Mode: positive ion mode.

add_spectrum(spectrum="F1", z="1+", parentMz=685.4304, mzs=[53.039,81.034,95.086,97.029,97.065,99.045,109.029,109.101,121.101,127.039,135.117,159.117,161.131,169.050,173.133,175.148,187.060,187.148,189.163,191.144,191.179,201.163,203.179,213.164,215.179,217.159,219.174,229.071,231.174,231.210,247.082,363.305,403.336,421.346,421.400,439.357], intensities=[7,14,9,17,16,7,80,5,6,100,7,6,5,11,10,8,56,6,19,4,40,6,11,14,5,5,4,10,29,5,18,15,7,67,5,77], assignment=["C4H5+","C5H5O+","C7H11+","C5H5O2+","C6H9O+","C5H7O2+","C6H5O2+","C8H13+","C9H13+","C6H7O3+","C10H15+","C12H15+","","C8H9O4+","C13H17+","C13H19+","C8H11O5+","C14H19+","C14H21+","C13H19O+","C14H23+","C15H21+","C15H23+","C16H21+","C16H23+","C15H21O+","C15H23O+","C10H13O6+","C16H23O+","","C10H15O7+","C27H39+","C30H43+","C30H45O+","","C30H47O2+"])
Interpretation: The ion is C40H61O9+. Estimated probability 0.91. Retention 367 s.

add_spectrum(spectrum="F2", z="1+", parentMz=1057.5582, mzs=[85.029,95.086,109.101,111.045,115.039,129.055,133.050,141.018,147.065,149.133,177.164,189.165,201.163,203.180,217.195,229.196,255.211,257.230,269.228,305.086,365.319,405.352,423.362,463.158,497.389,581.383,599.396,620.448,747.402], intensities=[11,5,11,4,9,10,5,6,7,4,9,5,10,12,11,6,5,4,5,5,5,26,100,4,4,8,5,4,6], assignment=["C4H5O2+","C7H11+","C8H13+","C6H7O2+","C5H7O3+","C6H9O3+","C5H9O4+","C6H5O4+","C6H11O4+","C11H17+","C13H21+","C14H21+","C15H21+","C15H23+","C16H25+","C17H25+","C19H27+","","C20H29+","C12H17O9+","C27H41+","C30H45+","C30H47O+","C23H27O10+","","","C36H55O7+","","C33H63O18+"])
Interpretation: The ion is C53H85O21+. Estimated probability 0.94. Retention 399 s.

add_spectrum(spectrum="F3", z="1+", parentMz=811.4454, mzs=[85.029,91.039,95.086,97.029,109.101,111.081,119.086,127.039,135.117,141.018,145.049,149.132,159.029,159.117,161.132,163.060,163.148,173.132,175.148,177.164,189.164,201.164,203.179,207.174,215.179,221.153,221.186,231.174,247.169,249.185,261.184,397.310,419.330,425.341,437.341,455.352], intensities=[18,16,13,10,19,9,8,13,9,66,18,15,17,8,14,28,14,8,12,16,16,9,23,10,11,63,7,9,7,9,13,27,17,35,100,65], assignment=["C4H5O2+","","C7H11+","C5H5O2+","C8H13+","C7H11O+","C9H11+","C6H7O3+","C10H15+","C6H5O4+","C6H9O4+","C11H17+","C6H7O5+","C12H15+","C12H17+","C6H11O5+","C12H19+","C13H17+","C13H19+","C13H21+","C14H21+","C15H21+","C15H23+","C14H23O+","C16H23+","C14H21O2+","","","C16H23O2+","C16H25O2+","C17H25O2+","C27H41O2+","","C29H45O2+","C30H45O2+","C30H47O3+"])
Interpretation: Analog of (3beta,5xi,9xi)-3-{[2-O-(beta-D-Glucopyranosyl)-beta-D-glucopyranosyl]oxy}-23-hydroxyolean-12-en-28-oic acid (CC1(C)CCC2(C(=O)O)CCC3(C)C(=CCC4C5(C)CCC(OC6OC(CO)C(O)C(O)C6OC6OC(CO)C(O)C(O)C6O)C(C)(CO)C5CCC43C)C2C1); mass difference +13.9793, +O -H2. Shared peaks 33, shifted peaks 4. So [M+H]+ of C42H66O15. Suggests CH2 oxidized to a carbonyl. The link is tentative. Retention 358 s.

add_spectrum(spectrum="F4", z="1+", parentMz=781.4717, mzs=[71.050,83.050,85.029,95.086,109.101,111.044,111.080,121.102,129.054,135.117,141.018,147.065,147.117,149.133,159.029,161.133,163.148,175.148,177.164,189.164,191.180,201.164,203.179,215.180,217.195,219.174,221.190,229.195,233.190,247.206,287.076,305.086,405.352,423.361,441.372,599.393], intensities=[8,17,45,16,15,30,8,8,26,10,42,13,8,10,22,12,15,12,17,14,13,9,24,12,23,10,23,11,12,17,8,24,16,100,88,13], assignment=["C4H7O+","C5H7O+","C4H5O2+","C7H11+","C8H13+","C6H7O2+","C7H11O+","C9H13+","C6H9O3+","C10H15+","C6H5O4+","C6H11O4+","C11H15+","C11H17+","C6H7O5+","C12H17+","C12H19+","C13H19+","C13H21+","C14H21+","C14H23+","C15H21+","C15H23+","C16H23+","C16H25+","C15H23O+","C15H25O+","C17H25+","C16H25O+","C17H27O+","C12H15O8+","C12H17O9+","C30H45+","C30H47O+","C30H49O2+","C36H55O7+"])
Interpretation: Ion C42H69O13+, likely [M+H]+ of C42H68O13; structure open. Estimated probability 0.98. Retention 403 s.

add_spectrum(spectrum="F5", z="1+", parentMz=473.3627, mzs=[95.086,107.086,109.102,119.086,121.101,123.117,133.101,135.117,147.117,149.133,159.117,161.132,163.148,173.132,175.147,187.148,189.127,189.163,191.180,201.165,203.180,205.160,205.195,207.174,217.194,219.174,229.159,233.153,247.169,265.179,407.331,419.333,425.341,437.342,455.352,473.364], intensities=[33,13,18,12,19,10,15,17,8,15,9,12,28,9,16,13,8,19,86,14,31,14,8,12,12,12,9,8,31,10,9,13,30,60,100,19], assignment=["C7H11+","C8H11+","C8H13+","C9H11+","C9H13+","C9H15+","C10H13+","C10H15+","C11H15+","C11H17+","C12H15+","C12H17+","C12H19+","C13H17+","C13H19+","C14H19+","","C14H21+","C14H23+","","C15H23+","","C15H25+","C14H23O+","","","","","C16H23O2+","C16H25O3+","","","","C30H45O2+ (loss of 2 H2O)","C30H47O3+ (loss of H2O)","C30H49O4+ (precursor)"])
Interpretation: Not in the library, but it fragments like a known compound (CC(=O)OC(C)(C)C1CCC(C)(C2CCC3(C)C2CCC2C4(C)CCC(O)C(C)(C)C4CCC23C)O1) offset by -30.0470 = -C2H6. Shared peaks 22, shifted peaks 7. So [M+H]+ of C30H48O4. Treat the relationship as a lead only. Retention 375 s.

add_spectrum(spectrum="F6", z="1+", parentMz=457.3669, mzs=[81.071,95.086,107.086,109.101,119.086,121.101,123.117,133.101,135.117,145.101,147.117,149.132,159.117,161.132,163.148,173.132,175.148,177.164,187.148,189.164,191.179,199.148,201.164,203.179,205.195,207.174,213.163,215.180,217.160,217.195,221.154,231.174,249.185,421.346,439.357,457.367], intensities=[5,16,5,12,8,12,8,7,12,5,8,10,9,17,19,8,9,5,9,19,42,6,9,13,6,9,5,5,5,14,13,13,20,19,100,47], assignment=["C6H9+","C7H11+","C8H11+","C8H13+","C9H11+","C9H13+","C9H15+","C10H13+","C10H15+","C11H13+","C11H15+","C11H17+","C12H15+","C12H17+","C12H19+","C13H17+","C13H19+","C13H21+","C14H19+","C14H21+","C14H23+","C15H19+","C15H21+","C15H23+","","","C16H21+","C16H23+","","C16H25+","C14H21O2+","C16H23O+","C16H25O2+","C30H45O+ (loss of 2 H2O)","C30H47O2+ (loss of H2O)","C30H49O3+ (precursor)"])
Interpretation: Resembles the [M+H-H2O]+ spectrum of Obeticholic acid (CCC1C(O)C2C3CCC(C(C)CCC(=O)O)C3(C)CCC2C2(C)CCC(O)CC12, m/z 403.3207); the precursor differs by +C4H6. 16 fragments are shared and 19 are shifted. That gives C30H49O3+. The scaffold is a hypothesis. Retention 382 s.

add_spectrum(spectrum="F7", z="1+", parentMz=817.4341, mzs=[185.042,269.063,281.063,299.074,343.064,361.074,379.084,817.434], intensities=[5,27,5,11,16,88,14,100], assignment=["C6H10NaO5+","C10H14NaO7+","C11H14NaO7+","C11H16NaO8+","C12H16NaO10+","C12H18NaO11+","C12H20NaO12+","C42H66NaO14+ (precursor)"])
Interpretation: [M+Na]+ of C42H66O14: Zingibroside R1, CC1(C)CCC2(C(=O)O)CCC3(C)C(=CCC4C5(C)CCC(OC6OC(C(=O)O)C(O)C(O)C6OC6OC(CO)C(O)C(O)C6O)C(C)(C)C5CCC43C)C2C1, or an isomer much like it. Estimated probability 0.94. Retention 381 s.
Ranked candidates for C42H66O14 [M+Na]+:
- Zingibroside R1, CC1(C)CCC2(C(=O)O)CCC3(C)C(=CCC4C5(C)CCC(OC6OC(C(=O)O)C(O)C(O)C6OC6OC(CO)C(O)C(O)C6O)C(C)(C)C5CCC43C)C2C1 0.27
- CC1(C)CC(=O)C2(C)CCC3(C)C(=CCC4C5(C)CCC(OC6OC(C(=O)O)C(O)C(O)C6OC6OC(CO)C(O)C(O)C6O)C(C)(CO)C5CCC43C)C2C1 0.06
- Calendulaglycoside E, CC1(C)CCC2(C(=O)O)CCC3(C)C(=CCC4C5(C)CCC(OC6OC(C(=O)O)C(OC7OC(CO)C(O)C(O)C7O)C(O)C6O)C(C)(C)C5CCC43C)C2C1 0.06
- CC1(C)CCC2(C(=O)O)CCC3(C)C(=CCC4C5(C)CCC(OC6OC(C(=O)O)C(O)C(OC7OC(CO)C(O)C(O)C7O)C6O)C(C)(C)C5CCC43C)C2C1 0.04
- other 0.57

add_spectrum(spectrum="F8", z="1+", parentMz=777.4412, mzs=[85.029,95.086,97.029,109.101,121.101,123.117,127.039,135.117,145.049,147.117,149.132,159.029,161.132,163.148,175.148,187.148,189.164,191.179,193.122,199.148,201.164,203.179,205.195,207.174,213.164,217.195,221.154,231.174,235.169,249.185,391.336,421.347,439.357,457.367,597.377,615.389], intensities=[26,13,12,10,6,5,18,8,25,5,7,7,7,9,9,7,18,53,6,5,7,13,8,5,9,10,10,23,6,27,5,15,100,11,5,15], assignment=["C4H5O2+","C7H11+","C5H5O2+","C8H13+","C9H13+","C9H15+","C6H7O3+","C10H15+","C6H9O4+","C11H15+","C11H17+","C6H7O5+","C12H17+","C12H19+","C13H19+","C14H19+","C14H21+","C14H23+","C12H17O2+","C15H19+","C15H21+","C15H23+","C15H25+","C14H23O+","C16H21+","C16H25+","C14H21O2+","C16H23O+","C15H23O2+","C16H25O2+","C29H43+","C30H45O+","C30H47O2+","C30H49O3+","C36H53O7+","C36H55O8+"])
Interpretation: The ion is C42H65O13+. Estimated probability 0.95. Retention 383 s.

add_spectrum(spectrum="F9", z="1+", parentMz=613.3723, mzs=[95.086,107.086,109.101,119.086,121.102,133.101,135.117,137.133,147.116,149.133,159.117,161.132,163.148,171.117,173.133,175.148,177.164,185.132,187.148,189.164,193.122,199.148,201.163,203.180,213.163,215.180,217.195,219.138,221.153,231.174,261.185,365.196,419.329,437.341,595.361,613.378], intensities=[31,15,31,18,18,17,26,11,19,27,24,21,16,10,17,35,12,11,15,52,11,14,27,30,11,20,11,10,42,10,19,20,22,100,17,28], assignment=["C7H11+","C8H11+","C8H13+","C9H11+","C9H13+","C10H13+","C10H15+","C10H17+","C11H15+","C11H17+","C12H15+","C12H17+","C12H19+","C13H15+","C13H17+","C13H19+","C13H21+","","C14H19+","C14H21+","","C15H19+","C15H21+","C15H23+","C16H21+","C16H23+","C16H25+","","","C16H23O+","C17H25O2+","","","C30H45O2+","C36H51O7+ (loss of H2O)","C36H53O8+ (precursor)"])
Interpretation: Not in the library, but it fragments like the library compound (CC(=O)OCC1(C)C(OC(C)=O)CCC2(C)CC3CCC4C(=CC(=O)C5C(C)(C)C(OC(C)=O)CCC45C)CC3(C)CC21) offset by +13.9793 = +O -H2. 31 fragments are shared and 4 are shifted. That gives C36H52O8 ([M+H]+). The formula is firmer than the structure. Retention 359 s.

add_spectrum(spectrum="F10", z="1+", parentMz=1099.5332, mzs=[81.034,85.029,103.039,109.029,127.039,141.018,169.049,187.060,211.060,229.071,289.092,437.338,455.351], intensities=[12,6,42,45,100,8,88,28,13,82,73,6,7], assignment=["C5H5O+","C4H5O2+","C4H7O3+","C6H5O2+","C6H7O3+","C6H5O4+","C8H9O4+","C8H11O5+","C10H11O5+","C10H13O6+","C12H17O8+","","C30H47O3+"])
Interpretation: The ion is C54H83O23+. Estimated probability 0.97. Retention 387 s.

add_spectrum(spectrum="F11", z="1+", parentMz=597.3774, mzs=[95.086,107.086,109.101,119.086,121.101,123.117,133.102,135.117,147.117,149.132,157.101,159.117,161.096,161.133,173.133,175.148,185.132,187.148,189.164,191.179,193.122,199.148,201.164,203.179,205.195,213.164,217.160,217.195,231.174,249.184,389.197,403.335,421.347,439.357,579.368,597.379], intensities=[22,9,17,13,15,12,11,15,11,14,10,14,12,14,19,17,9,11,43,90,10,12,19,29,11,30,8,17,40,32,12,19,33,100,9,36], assignment=["C7H11+","C8H11+","C8H13+","C9H11+","C9H13+","C9H15+","C10H13+","C10H15+","C11H15+","C11H17+","C12H13+","C12H15+","C11H13O+","C12H17+","C13H17+","C13H19+","C14H17+","C14H19+","C14H21+","C14H23+","C12H17O2+","C15H19+","C15H21+","C15H23+","C15H25+","C16H21+","C15H21O+","C16H25+","C16H23O+","C16H25O2+","C22H29O6+","C30H43+","C30H45O+","C30H47O2+","C36H51O6+ (loss of H2O)","C36H53O7+ (precursor)"])
Interpretation: Tentative composition C36H53O7+. Estimated probability 0.83. Retention 406 s.

add_spectrum(spectrum="F12", z="1+", parentMz=1089.5491, mzs=[85.029,95.086,97.029,109.101,111.045,111.081,129.055,135.117,141.018,147.065,149.132,159.029,161.133,163.060,163.148,175.148,177.164,189.164,201.164,203.179,215.180,221.153,221.189,225.075,233.190,261.185,379.298,397.308,419.332,425.343,437.341,455.352,475.680,613.372,984.418,989.083], intensities=[36,8,12,13,11,6,15,6,22,12,9,13,13,11,9,8,9,9,8,12,7,53,6,8,7,6,8,25,16,28,100,71,6,7,6,6], assignment=["C4H5O2+","C7H11+","C5H5O2+","C8H13+","C6H7O2+","C7H11O+","C6H9O3+","C10H15+","C6H5O4+","C6H11O4+","C11H17+","C6H7O5+","C12H17+","C6H11O5+","C12H19+","C13H19+","C13H21+","C14H21+","C15H21+","C15H23+","C16H23+","C14H21O2+","","C11H13O5+","C16H25O+","C17H25O2+","C27H39O+","","C30H43O+","C29H45O2+","C30H45O2+","C30H47O3+","","C36H53O8+","",""])
Interpretation: Ion C53H85O23+, likely [M+H]+ of C53H84O23; structure open. Estimated probability 0.92. Retention 349 s.

add_spectrum(spectrum="F13", z="1+", parentMz=781.4363, mzs=[95.086,97.029,109.102,111.081,115.039,121.101,123.117,133.102,135.117,141.018,147.117,149.132,159.117,161.132,163.147,173.133,175.148,177.163,189.164,191.180,193.122,201.164,203.179,207.174,215.179,217.195,221.154,221.190,231.175,249.185,261.185,397.309,419.331,425.342,437.341,455.351], intensities=[18,20,24,14,8,8,9,9,9,37,9,20,8,13,16,7,8,14,15,7,9,10,23,8,10,9,62,11,10,8,12,24,17,32,100,59], assignment=["C7H11+","C5H5O2+","C8H13+","C7H11O+","C5H7O3+","C9H13+","C9H15+","C10H13+","C10H15+","C6H5O4+","C11H15+","C11H17+","C12H15+","C12H17+","C12H19+","C13H17+","C13H19+","C13H21+","C14H21+","C14H23+","","C15H21+","C15H23+","C14H23O+","C16H23+","","C14H21O2+","C15H25O+","","C16H25O2+","","C27H41O2+","","C29H45O2+","C30H45O2+","C30H47O3+"])
Interpretation: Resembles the [M+H]+ spectrum of Cauloside C (CC1(C)CCC2(C(=O)O)CCC3(C)C(=CCC4C5(C)CCC(OC6OCC(O)C(O)C6OC6OC(CO)C(O)C(O)C6O)C(C)(CO)C5CCC43C)C2C1, m/z 767.4576); the precursor differs by +O -H2. 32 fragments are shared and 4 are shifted. Likely C41H64O14, observed as [M+H]+. The link is tentative. Retention 363 s.

add_spectrum(spectrum="F14", z="1+", parentMz=661.4309, mzs=[85.029,97.065,109.029,127.039,145.049,187.060,189.164,191.179,203.178,205.070,207.174,213.164,231.174,381.315,421.347,439.357,457.367], intensities=[7,12,7,11,4,13,9,14,6,5,13,5,14,17,17,66,100], assignment=["C4H5O2+","C6H9O+","C6H5O2+","C6H7O3+","C6H9O4+","C8H11O5+","C14H21+","C14H23+","","C8H13O6+","C14H23O+","C16H21+","C16H23O+","C27H41O+","C30H45O+","C30H47O2+","C30H49O3+"])
Interpretation: Ion C38H61O9+, likely [M+H]+ of C38H60O9; structure open. Estimated probability 0.94. Retention 347 s.

add_spectrum(spectrum="F15", z="1+", parentMz=999.5159, mzs=[71.050,85.029,95.086,109.102,111.044,129.055,135.117,141.018,145.050,147.065,147.117,149.132,159.029,163.060,173.133,175.148,177.164,189.163,201.164,203.178,205.159,207.174,213.164,217.158,231.173,233.190,303.196,401.321,407.333,409.345,419.331,437.342,467.352,479.352,497.363,515.374], intensities=[15,47,17,17,9,30,12,37,9,19,11,15,12,12,10,10,10,14,12,17,15,13,12,10,19,11,15,10,15,13,57,100,21,63,88,11], assignment=["C4H7O+","C4H5O2+","C7H11+","C8H13+","C6H7O2+","C6H9O3+","C10H15+","C6H5O4+","C6H9O4+","C6H11O4+","C11H15+","C11H17+","C6H7O5+","C6H11O5+","C13H17+","C13H19+","C13H21+","","C15H21+","","C14H21O+","C14H23O+","C16H21+","C15H21O+","C16H23O+","C16H25O+","C19H27O3+","C30H41+","C29H43O+","C29H45O+","C30H43O+","C30H45O2+","C31H47O3+","C32H47O3+","C32H49O4+","C32H51O5+"])
Interpretation: The ion is C50H79O20+. Estimated probability 0.99. Retention 400 s.

add_spectrum(spectrum="F16", z="1+", parentMz=561.3285, mzs=[84.081,86.097,128.107,156.102,182.081,197.165,202.123,225.160,231.102,248.128,265.154,267.170,293.149,295.165,352.259,361.212,378.238,380.253,389.207,406.234,448.244,561.328], intensities=[7,100,27,10,6,8,5,16,6,46,19,37,9,16,6,19,13,4,7,44,6,26], assignment=["C5H10N+","C5H12N+","C7H14NO+","C8H14NO2+","C9H12NO3+","C11H21N2O+","C13H16NO+","C12H21N2O2+","C14H15O3+","C14H18NO3+","C14H21N2O3+","C14H23N2O3+","C15H21N2O4+","C15H23N2O4+","C19H34N3O3+","C20H29N2O4+","C20H32N3O4+","C20H34N3O4+","C21H29N2O5+","C21H32N3O5+","C23H34N3O6+","C29H45N4O7+ (precursor)"])
Interpretation: Ion C29H45N4O7+, likely [M+H]+ of C29H44N4O7; structure open. Likely class: Carboxylic acids and derivatives. Estimated probability 0.97. Retention 365 s.

add_spectrum(spectrum="F17", z="1+", parentMz=745.4512, mzs=[69.034,81.034,103.039,109.029,127.039,139.039,169.050,187.060,229.071,289.091,439.356,457.368], intensities=[4,7,4,100,31,6,39,9,25,8,7,7], assignment=["C4H5O+","C5H5O+","C4H7O3+","C6H5O2+","C6H7O3+","C7H7O3+","C8H9O4+","C8H11O5+","C10H13O6+","C12H17O8+","C30H47O2+","C30H49O3+"])
Interpretation: Ion C42H65O11+, likely [M+H]+ of C42H64O11; structure open. Estimated probability 0.91. Retention 401 s.

add_spectrum(spectrum="F18", z="1+", parentMz=643.4198, mzs=[69.034,81.034,85.029,95.086,97.065,109.029,127.039,135.117,145.050,147.117,159.117,173.132,175.148,177.163,187.060,187.148,189.164,191.180,201.164,203.179,205.071,213.164,217.194,231.174,249.184,363.304,403.335,421.346,439.357], intensities=[5,5,7,5,14,12,19,6,5,4,7,6,8,6,21,6,18,39,7,9,9,13,5,25,10,13,6,67,100], assignment=["C4H5O+","C5H5O+","C4H5O2+","C7H11+","C6H9O+","C6H5O2+","C6H7O3+","C10H15+","C6H9O4+","C11H15+","C12H15+","C13H17+","C13H19+","C13H21+","C8H11O5+","C14H19+","C14H21+","C14H23+","C15H21+","C15H23+","C8H13O6+","C16H21+","","C16H23O+","C16H25O2+","C27H39+","C30H43+","C30H45O+","C30H47O2+"])
Interpretation: The ion is C38H59O8+. Estimated probability 0.94. Retention 363 s.

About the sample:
Organism: Psorothamnus spinosus
Instrument: Orbitrap Fusion
Setting: botanical garden, adult live plants
Dataset: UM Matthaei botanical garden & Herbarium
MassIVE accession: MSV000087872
